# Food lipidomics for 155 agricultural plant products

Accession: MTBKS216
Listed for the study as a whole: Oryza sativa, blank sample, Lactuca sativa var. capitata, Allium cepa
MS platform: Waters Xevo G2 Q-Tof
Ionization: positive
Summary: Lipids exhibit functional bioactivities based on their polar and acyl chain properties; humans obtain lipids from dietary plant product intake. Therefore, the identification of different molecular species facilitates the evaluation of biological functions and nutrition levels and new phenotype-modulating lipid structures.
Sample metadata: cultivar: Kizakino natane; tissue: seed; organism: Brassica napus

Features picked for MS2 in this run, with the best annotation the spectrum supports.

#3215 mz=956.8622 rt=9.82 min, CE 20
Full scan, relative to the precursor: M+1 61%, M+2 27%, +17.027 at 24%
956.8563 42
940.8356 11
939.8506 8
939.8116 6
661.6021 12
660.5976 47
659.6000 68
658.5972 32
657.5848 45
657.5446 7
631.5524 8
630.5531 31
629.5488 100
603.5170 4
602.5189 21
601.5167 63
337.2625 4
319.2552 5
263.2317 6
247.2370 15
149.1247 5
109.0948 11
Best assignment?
Ion formula C61H114NO6+; adduct and structure open.
Fragment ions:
- m/z 601.5167 C39H69O4+
- m/z 629.5488 C41H73O4+
- m/z 657.5446 C42H73O5+
- m/z 657.5848 C43H77O4+
- m/z 658.5972 C39H80NO6+
- m/z 659.6000 C43H79O4+
- m/z 940.8356 C60H110NO6+ loss of CH4
- m/z 956.8563 C61H114NO6+ precursor

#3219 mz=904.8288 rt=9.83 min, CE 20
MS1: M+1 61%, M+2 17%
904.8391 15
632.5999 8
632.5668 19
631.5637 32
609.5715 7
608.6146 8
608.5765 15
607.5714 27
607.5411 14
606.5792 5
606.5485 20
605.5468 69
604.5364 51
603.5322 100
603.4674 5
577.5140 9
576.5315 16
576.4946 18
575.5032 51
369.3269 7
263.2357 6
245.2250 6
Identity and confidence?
Ion formula C57H110NO6+; adduct and structure open.
Fragment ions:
- m/z 245.2250 C18H29+
- m/z 263.2357 C18H31O+
- m/z 575.5032 C37H67O4+
- m/z 576.5315 C37H70NO3+
- m/z 603.5322 C39H71O4+
- m/z 605.5468 C39H73O4+
- m/z 606.5792 C39H76NO3+
- m/z 631.5637 C41H75O4+
- m/z 632.5999 C41H78NO3+
- m/z 904.8391 C57H110NO6+ precursor

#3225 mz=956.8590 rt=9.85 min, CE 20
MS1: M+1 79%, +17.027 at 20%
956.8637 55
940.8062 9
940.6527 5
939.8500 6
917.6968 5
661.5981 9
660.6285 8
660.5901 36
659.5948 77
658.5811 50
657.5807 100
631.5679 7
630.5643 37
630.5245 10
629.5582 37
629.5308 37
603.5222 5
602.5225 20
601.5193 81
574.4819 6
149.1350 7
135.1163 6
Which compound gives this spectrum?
Ion formula C61H114NO6+; adduct and structure open.
Fragment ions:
- m/z 135.1163 C10H15+
- m/z 574.4819 C36H64NO4+
- m/z 601.5193 C39H69O4+
- m/z 630.5245 C40H70O5+•
- m/z 630.5643 C37H76NO6+
- m/z 657.5807 C43H77O4+
- m/z 658.5811 C42H76NO4+
- m/z 659.5948 C43H79O4+
- m/z 660.5901 C42H78NO4+
- m/z 660.6285 C43H82NO3+
- m/z 956.8637 C61H114NO6+ precursor

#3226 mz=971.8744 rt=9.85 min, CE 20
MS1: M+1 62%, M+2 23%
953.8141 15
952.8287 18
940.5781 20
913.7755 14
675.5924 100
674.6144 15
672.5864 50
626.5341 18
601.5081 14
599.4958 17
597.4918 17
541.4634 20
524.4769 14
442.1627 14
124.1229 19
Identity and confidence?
Ion formula C61H115N2O6+; adduct and structure open. This ion alone may not settle the call.
Fragment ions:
- m/z 541.4634 C36H61O3+
- m/z 599.4958 C34H67N2O6+
- m/z 601.5081 C38H67NO4+•
- m/z 626.5341 C37H72NO6+
- m/z 675.5924 C43H79O5+

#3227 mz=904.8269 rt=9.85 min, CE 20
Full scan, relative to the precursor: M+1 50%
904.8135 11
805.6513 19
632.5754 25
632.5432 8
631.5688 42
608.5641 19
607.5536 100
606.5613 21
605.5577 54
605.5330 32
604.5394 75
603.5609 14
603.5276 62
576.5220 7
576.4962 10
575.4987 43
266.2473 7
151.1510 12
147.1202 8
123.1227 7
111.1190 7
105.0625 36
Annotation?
Ion formula C57H110NO6+; adduct and structure open.
Fragment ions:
- m/z 266.2473 C17H32NO+
- m/z 576.4962 C36H66NO4+
- m/z 576.5220 C33H70NO6+
- m/z 603.5609 C39H73NO3+•
- m/z 604.5394 C39H72O4+•
- m/z 608.5641 C38H74NO4+
- m/z 631.5688 C41H75O4+
- m/z 632.5754 C41H76O4+•

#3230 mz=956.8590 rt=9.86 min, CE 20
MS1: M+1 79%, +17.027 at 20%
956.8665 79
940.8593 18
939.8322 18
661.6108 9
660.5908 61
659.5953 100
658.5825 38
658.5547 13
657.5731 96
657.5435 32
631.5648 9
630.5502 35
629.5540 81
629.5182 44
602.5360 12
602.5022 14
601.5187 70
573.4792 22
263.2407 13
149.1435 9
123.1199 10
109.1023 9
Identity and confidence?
Ion formula C61H114NO6+; adduct and structure open.
Fragment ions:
- m/z 601.5187 C39H69O4+
- m/z 602.5360 C35H72NO6+
- m/z 629.5540 C41H73O4+
- m/z 631.5648 C41H75O4+
- m/z 657.5435 C42H73O5+
- m/z 657.5731 C42H75NO4+•
- m/z 658.5547 C42H74O5+•
- m/z 659.5953 C43H79O4+
- m/z 660.5908 C42H78NO4+
- m/z 661.6108 C43H81O4+
- m/z 939.8322 C61H111O6+ loss of NH3
- m/z 956.8665 C61H114NO6+ precursor

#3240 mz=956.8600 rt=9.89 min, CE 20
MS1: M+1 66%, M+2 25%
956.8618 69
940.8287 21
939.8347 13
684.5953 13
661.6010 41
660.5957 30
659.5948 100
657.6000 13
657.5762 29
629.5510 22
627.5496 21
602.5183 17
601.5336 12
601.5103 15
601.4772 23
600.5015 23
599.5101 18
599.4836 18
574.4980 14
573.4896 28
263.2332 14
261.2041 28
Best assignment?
Ion formula C61H114NO6+; adduct and structure open.
Fragment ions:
- m/z 573.4896 C37H65O4+
- m/z 574.4980 C37H66O4+•
- m/z 600.5015 C38H66NO4+
- m/z 601.5103 C38H67NO4+•
- m/z 629.5510 C41H73O4+
- m/z 657.6000 C40H81O6+
- m/z 659.5948 C43H79O4+
- m/z 661.6010 C42H79NO4+•
- m/z 684.5953 C44H78NO4+
- m/z 939.8347 C61H111O6+ loss of NH3
- m/z 940.8287 C60H110NO6+ loss of CH4
- m/z 956.8618 C61H114NO6+ precursor

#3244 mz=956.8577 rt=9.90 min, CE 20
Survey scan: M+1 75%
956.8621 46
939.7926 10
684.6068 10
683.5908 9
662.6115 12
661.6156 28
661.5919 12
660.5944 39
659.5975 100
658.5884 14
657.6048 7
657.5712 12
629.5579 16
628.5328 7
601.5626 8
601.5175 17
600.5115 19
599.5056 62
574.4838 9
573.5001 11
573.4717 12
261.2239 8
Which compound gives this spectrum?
Ion formula C61H114NO6+; adduct and structure open.
Fragment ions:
- m/z 573.4717 C36H63NO4+•
- m/z 574.4838 C36H64NO4+
- m/z 599.5056 C39H67O4+
- m/z 601.5175 C39H69O4+
- m/z 628.5328 C40H70NO4+
- m/z 657.5712 C42H75NO4+•
- m/z 657.6048 C40H81O6+
- m/z 658.5884 C43H78O4+•
- m/z 659.5975 C43H79O4+
- m/z 660.5944 C42H78NO4+
- m/z 661.6156 C43H81O4+
- m/z 662.6115 C42H80NO4+
- m/z 684.6068 C45H80O4+•
- m/z 956.8621 C61H114NO6+ precursor

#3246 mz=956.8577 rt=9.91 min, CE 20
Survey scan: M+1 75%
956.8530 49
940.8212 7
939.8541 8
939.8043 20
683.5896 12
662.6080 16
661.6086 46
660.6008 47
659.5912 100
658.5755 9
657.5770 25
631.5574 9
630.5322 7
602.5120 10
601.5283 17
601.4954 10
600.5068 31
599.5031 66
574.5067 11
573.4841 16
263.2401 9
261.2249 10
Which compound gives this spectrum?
triacylglycerol; TG 58:4; C61H110O6; [M+NH4]+.
Fragment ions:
- m/z 574.5067 C33H68NO6+
- m/z 599.5031 C39H67O4+
- m/z 658.5755 C42H76NO4+
- m/z 662.6080 C42H80NO4+
- m/z 956.8530 C61H114NO6+ precursor

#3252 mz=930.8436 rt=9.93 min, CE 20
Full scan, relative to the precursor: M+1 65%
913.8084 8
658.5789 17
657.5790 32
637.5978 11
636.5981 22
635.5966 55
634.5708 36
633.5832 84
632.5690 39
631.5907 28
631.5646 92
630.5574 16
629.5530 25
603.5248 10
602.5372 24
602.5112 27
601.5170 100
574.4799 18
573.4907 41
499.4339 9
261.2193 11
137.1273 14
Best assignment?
Ion formula C59H112NO6+; adduct and structure open. Likely class: Glycerolipids.
Fragment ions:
- m/z 499.4339 C30H59O5+
- m/z 573.4907 C37H65O4+
- m/z 574.4799 C36H64NO4+
- m/z 601.5170 C39H69O4+
- m/z 602.5112 C38H68NO4+
- m/z 602.5372 C35H72NO6+
- m/z 629.5530 C41H73O4+
- m/z 630.5574 C41H74O4+•
- m/z 631.5646 C41H75O4+
- m/z 633.5832 C41H77O4+
- m/z 635.5966 C41H79O4+
- m/z 657.5790 C43H77O4+
- m/z 658.5789 C42H76NO4+

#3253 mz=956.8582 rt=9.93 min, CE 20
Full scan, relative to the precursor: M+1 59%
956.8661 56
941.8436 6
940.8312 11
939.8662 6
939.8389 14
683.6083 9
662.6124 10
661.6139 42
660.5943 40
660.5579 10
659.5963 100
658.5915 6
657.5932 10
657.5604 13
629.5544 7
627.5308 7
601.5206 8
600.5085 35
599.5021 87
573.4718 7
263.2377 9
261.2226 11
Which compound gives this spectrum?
Ion formula C61H114NO6+; adduct and structure open. Likely class: Glycerolipids.
Fragment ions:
- m/z 261.2226 C18H29O+
- m/z 263.2377 C18H31O+
- m/z 599.5021 C39H67O4+
- m/z 601.5206 C39H69O4+
- m/z 627.5308 C41H71O4+
- m/z 659.5963 C43H79O4+
- m/z 660.5579 C41H74NO5+
- m/z 660.5943 C42H78NO4+
- m/z 661.6139 C43H81O4+
- m/z 662.6124 C42H80NO4+
- m/z 939.8389 C61H111O6+ loss of NH3
- m/z 940.8312 C60H110NO6+ loss of CH4
- m/z 956.8661 C61H114NO6+ precursor

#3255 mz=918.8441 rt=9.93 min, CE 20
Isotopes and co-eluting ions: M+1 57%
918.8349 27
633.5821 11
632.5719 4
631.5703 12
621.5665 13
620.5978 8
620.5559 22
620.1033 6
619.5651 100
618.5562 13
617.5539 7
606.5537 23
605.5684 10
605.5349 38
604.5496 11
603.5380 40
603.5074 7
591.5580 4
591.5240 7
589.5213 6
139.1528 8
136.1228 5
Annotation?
Ion formula C58H112NO6+; adduct and structure open.
Fragment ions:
- m/z 589.5213 C38H69O4+
- m/z 603.5380 C39H71O4+
- m/z 604.5496 C35H74NO6+
- m/z 605.5349 C38H71NO4+•
- m/z 617.5539 C40H73O4+
- m/z 618.5562 C40H74O4+•
- m/z 619.5651 C40H75O4+
- m/z 620.5978 C40H78NO3+
- m/z 633.5821 C41H77O4+

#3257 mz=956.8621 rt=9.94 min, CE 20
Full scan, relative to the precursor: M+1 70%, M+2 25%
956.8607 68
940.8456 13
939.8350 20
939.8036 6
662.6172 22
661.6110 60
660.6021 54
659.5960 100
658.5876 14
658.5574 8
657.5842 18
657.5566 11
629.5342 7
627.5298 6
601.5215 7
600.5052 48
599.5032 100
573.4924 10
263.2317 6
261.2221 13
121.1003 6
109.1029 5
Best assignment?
Level 3: TG 58:4 | C61H110O6 | [M+NH4]+.
Fragment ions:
- m/z 121.1003 C9H13+
- m/z 261.2221 C18H29O+
- m/z 599.5032 C39H67O4+
- m/z 601.5215 C39H69O4+
- m/z 657.5842 C43H77O4+
- m/z 658.5876 C43H78O4+•
- m/z 659.5960 C43H79O4+
- m/z 660.6021 C43H80O4+•
- m/z 661.6110 C43H81O4+
- m/z 939.8350 C61H111O6+ loss of NH3
- m/z 940.8456 C61H112O6+•
- m/z 956.8607 C61H114NO6+ precursor

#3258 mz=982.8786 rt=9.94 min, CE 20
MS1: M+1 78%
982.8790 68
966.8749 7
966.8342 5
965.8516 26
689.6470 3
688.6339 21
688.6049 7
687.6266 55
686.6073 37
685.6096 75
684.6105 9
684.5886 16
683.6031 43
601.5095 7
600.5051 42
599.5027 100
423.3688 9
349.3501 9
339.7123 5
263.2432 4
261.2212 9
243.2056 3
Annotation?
Ion formula C63H116NO6+; adduct and structure open.
Fragment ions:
- m/z 261.2212 C18H29O+
- m/z 599.5027 C39H67O4+
- m/z 684.5886 C44H78NO4+
- m/z 684.6105 C41H82NO6+
- m/z 685.6096 C45H81O4+
- m/z 686.6073 C44H80NO4+
- m/z 687.6266 C45H83O4+
- m/z 688.6339 C45H84O4+•
- m/z 965.8516 C63H113O6+ loss of NH3
- m/z 982.8790 C63H116NO6+ precursor

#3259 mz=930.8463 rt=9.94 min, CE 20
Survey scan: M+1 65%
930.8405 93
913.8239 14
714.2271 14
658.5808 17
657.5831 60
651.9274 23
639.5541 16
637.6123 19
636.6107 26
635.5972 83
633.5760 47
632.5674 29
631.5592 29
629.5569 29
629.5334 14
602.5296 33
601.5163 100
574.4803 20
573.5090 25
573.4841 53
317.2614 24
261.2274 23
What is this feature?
The ion is best explained as C59H112NO6+.
Fragment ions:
- m/z 573.5090 C34H69O6+
- m/z 574.4803 C36H64NO4+
- m/z 601.5163 C39H69O4+
- m/z 602.5296 C39H70O4+•
- m/z 635.5972 C41H79O4+
- m/z 637.6123 C41H81O4+
- m/z 639.5541 C39H75O6+
- m/z 657.5831 C43H77O4+
- m/z 658.5808 C42H76NO4+
- m/z 913.8239 C59H109O6+ loss of NH3
- m/z 930.8405 C59H112NO6+ precursor

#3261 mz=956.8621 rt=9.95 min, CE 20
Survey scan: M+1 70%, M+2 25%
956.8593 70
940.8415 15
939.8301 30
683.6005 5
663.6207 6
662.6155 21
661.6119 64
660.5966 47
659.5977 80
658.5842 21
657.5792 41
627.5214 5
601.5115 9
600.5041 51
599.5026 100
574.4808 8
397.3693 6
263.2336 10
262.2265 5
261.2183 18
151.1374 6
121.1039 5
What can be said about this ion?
Ion formula C61H114NO6+; adduct and structure open.
Fragment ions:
- m/z 397.3693 C25H49O3+
- m/z 574.4808 C36H64NO4+
- m/z 599.5026 C39H67O4+
- m/z 657.5792 C43H77O4+
- m/z 659.5977 C43H79O4+
- m/z 660.5966 C42H78NO4+
- m/z 661.6119 C43H81O4+
- m/z 683.6005 C45H79O4+
- m/z 940.8415 C61H112O6+•
- m/z 956.8593 C61H114NO6+ precursor

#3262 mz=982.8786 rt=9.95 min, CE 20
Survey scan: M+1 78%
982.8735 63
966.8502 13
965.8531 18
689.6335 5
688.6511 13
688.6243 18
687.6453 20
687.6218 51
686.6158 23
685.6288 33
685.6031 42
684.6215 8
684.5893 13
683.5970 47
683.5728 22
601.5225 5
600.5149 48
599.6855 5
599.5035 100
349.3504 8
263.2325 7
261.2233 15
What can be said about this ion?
Ion formula C63H116NO6+; adduct and structure open.
Fragment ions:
- m/z 599.5035 C39H67O4+
- m/z 600.5149 C39H68O4+•
- m/z 601.5225 C39H69O4+
- m/z 683.5970 C45H79O4+
- m/z 684.5893 C44H78NO4+
- m/z 685.6031 C44H79NO4+•
- m/z 688.6511 C49H84O+•
- m/z 965.8531 C63H113O6+ loss of NH3
- m/z 966.8502 C62H112NO6+ loss of CH4
- m/z 982.8735 C63H116NO6+ precursor

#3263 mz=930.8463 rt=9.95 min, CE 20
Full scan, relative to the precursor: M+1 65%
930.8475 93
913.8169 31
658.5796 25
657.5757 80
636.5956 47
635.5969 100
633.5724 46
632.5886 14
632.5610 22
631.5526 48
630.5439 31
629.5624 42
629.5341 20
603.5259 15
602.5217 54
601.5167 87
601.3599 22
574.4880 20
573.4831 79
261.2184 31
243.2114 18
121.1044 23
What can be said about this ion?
Ion formula C59H112NO6+; adduct and structure open. Likely class: Glycerolipids.
Fragment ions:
- m/z 243.2114 C18H27+
- m/z 601.5167 C39H69O4+
- m/z 629.5341 C40H71NO4+•
- m/z 630.5439 C40H72NO4+
- m/z 631.5526 C40H73NO4+•
- m/z 632.5610 C40H74NO4+
- m/z 633.5724 C40H75NO4+•
- m/z 635.5969 C41H79O4+
- m/z 636.5956 C40H78NO4+
- m/z 913.8169 C59H109O6+ loss of NH3
- m/z 930.8475 C59H112NO6+ precursor

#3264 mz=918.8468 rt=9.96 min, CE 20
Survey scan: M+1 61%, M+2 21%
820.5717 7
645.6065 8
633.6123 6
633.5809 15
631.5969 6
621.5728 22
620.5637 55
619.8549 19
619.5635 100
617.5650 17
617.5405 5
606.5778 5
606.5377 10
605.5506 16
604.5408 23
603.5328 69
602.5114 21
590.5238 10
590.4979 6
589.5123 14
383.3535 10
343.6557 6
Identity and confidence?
Ion formula C58H112NO6+; adduct and structure open.
Fragment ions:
- m/z 383.3535 C24H47O3+
- m/z 590.5238 C38H70O4+•
- m/z 603.5328 C39H71O4+
- m/z 604.5408 C39H72O4+•
- m/z 605.5506 C39H73O4+
- m/z 619.5635 C40H75O4+
- m/z 620.5637 C39H74NO4+
- m/z 633.5809 C41H77O4+

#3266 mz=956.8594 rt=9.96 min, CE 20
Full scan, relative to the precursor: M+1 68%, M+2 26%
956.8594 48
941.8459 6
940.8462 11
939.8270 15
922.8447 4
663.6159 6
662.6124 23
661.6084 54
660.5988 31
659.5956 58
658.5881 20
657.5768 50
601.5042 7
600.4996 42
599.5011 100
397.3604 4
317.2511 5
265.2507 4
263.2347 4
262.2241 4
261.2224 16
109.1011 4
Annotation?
Ion formula C61H114NO6+; adduct and structure open.
Fragment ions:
- m/z 261.2224 C18H29O+
- m/z 599.5011 C39H67O4+
- m/z 600.4996 C38H66NO4+
- m/z 658.5881 C43H78O4+•
- m/z 659.5956 C43H79O4+
- m/z 940.8462 C61H112O6+•
- m/z 956.8594 C61H114NO6+ precursor

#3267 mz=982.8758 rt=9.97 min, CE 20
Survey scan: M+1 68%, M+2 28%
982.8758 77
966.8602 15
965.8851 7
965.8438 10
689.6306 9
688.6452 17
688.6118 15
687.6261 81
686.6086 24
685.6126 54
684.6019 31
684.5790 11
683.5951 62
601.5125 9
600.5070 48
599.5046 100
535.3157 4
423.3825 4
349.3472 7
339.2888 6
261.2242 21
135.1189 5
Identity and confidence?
Ion formula C63H116NO6+; adduct and structure open. Likely class: Glycerolipids.
Fragment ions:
- m/z 339.2888 C21H39O3+
- m/z 349.3472 C24H45O+
- m/z 423.3825 C27H51O3+
- m/z 599.5046 C39H67O4+
- m/z 683.5951 C45H79O4+
- m/z 684.6019 C45H80O4+•
- m/z 685.6126 C45H81O4+
- m/z 686.6086 C44H80NO4+
- m/z 687.6261 C45H83O4+
- m/z 688.6452 C41H86NO6+
- m/z 966.8602 C63H114O6+•
- m/z 982.8758 C63H116NO6+ precursor

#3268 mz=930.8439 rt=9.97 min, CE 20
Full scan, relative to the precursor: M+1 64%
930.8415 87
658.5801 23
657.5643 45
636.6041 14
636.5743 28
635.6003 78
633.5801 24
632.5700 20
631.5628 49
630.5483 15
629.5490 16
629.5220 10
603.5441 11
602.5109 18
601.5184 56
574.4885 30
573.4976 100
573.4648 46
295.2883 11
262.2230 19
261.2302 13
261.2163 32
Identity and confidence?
Precursor ion composition C59H112NO6+; no structure assigned.
Fragment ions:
- m/z 601.5184 C39H69O4+
- m/z 602.5109 C38H68NO4+
- m/z 629.5490 C41H73O4+
- m/z 630.5483 C40H72NO4+
- m/z 631.5628 C41H75O4+
- m/z 632.5700 C41H76O4+•
- m/z 633.5801 C41H77O4+
- m/z 635.6003 C41H79O4+
- m/z 658.5801 C42H76NO4+
- m/z 930.8415 C59H112NO6+ precursor

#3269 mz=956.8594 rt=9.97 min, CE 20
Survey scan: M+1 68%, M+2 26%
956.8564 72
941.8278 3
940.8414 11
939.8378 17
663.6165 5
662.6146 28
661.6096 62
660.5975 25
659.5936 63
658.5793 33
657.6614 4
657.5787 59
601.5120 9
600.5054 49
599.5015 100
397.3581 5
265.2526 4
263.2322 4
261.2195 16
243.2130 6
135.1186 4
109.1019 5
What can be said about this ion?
The ion is best explained as C61H114NO6+.
Fragment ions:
- m/z 109.1019 C8H13+
- m/z 599.5015 C39H67O4+
- m/z 657.5787 C43H77O4+
- m/z 658.5793 C42H76NO4+
- m/z 659.5936 C43H79O4+
- m/z 661.6096 C43H81O4+
- m/z 939.8378 C61H111O6+ loss of NH3
- m/z 940.8414 C61H112O6+•
- m/z 956.8564 C61H114NO6+ precursor

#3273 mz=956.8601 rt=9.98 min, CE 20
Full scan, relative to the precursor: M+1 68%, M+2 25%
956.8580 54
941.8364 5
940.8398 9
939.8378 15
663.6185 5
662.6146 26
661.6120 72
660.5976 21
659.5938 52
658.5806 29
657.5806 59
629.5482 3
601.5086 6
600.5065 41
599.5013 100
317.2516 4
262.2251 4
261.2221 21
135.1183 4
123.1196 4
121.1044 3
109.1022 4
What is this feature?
Ion formula C61H114NO6+; adduct and structure open.
Fragment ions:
- m/z 261.2221 C18H29O+
- m/z 599.5013 C39H67O4+
- m/z 657.5806 C43H77O4+
- m/z 658.5806 C42H76NO4+
- m/z 659.5938 C43H79O4+
- m/z 661.6120 C43H81O4+
- m/z 939.8378 C61H111O6+ loss of NH3
- m/z 956.8580 C61H114NO6+ precursor

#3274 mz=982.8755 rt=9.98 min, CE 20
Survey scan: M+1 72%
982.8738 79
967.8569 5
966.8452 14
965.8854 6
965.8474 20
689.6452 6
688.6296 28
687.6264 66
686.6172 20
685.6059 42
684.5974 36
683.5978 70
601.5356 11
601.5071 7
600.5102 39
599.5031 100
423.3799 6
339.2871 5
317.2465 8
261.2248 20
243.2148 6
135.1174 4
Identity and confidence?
[M+NH4]+ of TG 60:5, C63H112O6 (rule-based lipid annotation).
Fragment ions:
- m/z 317.2465 C21H33O2+
- m/z 599.5031 C39H67O4+
- m/z 600.5102 C39H68O4+•
- m/z 683.5978 C45H79O4+
- m/z 686.6172 C45H82O4+•
- m/z 687.6264 C45H83O4+
- m/z 689.6452 C45H85O4+
- m/z 965.8474 C63H113O6+ loss of NH3
- m/z 966.8452 C62H112NO6+ loss of CH4
- m/z 982.8738 C63H116NO6+ precursor
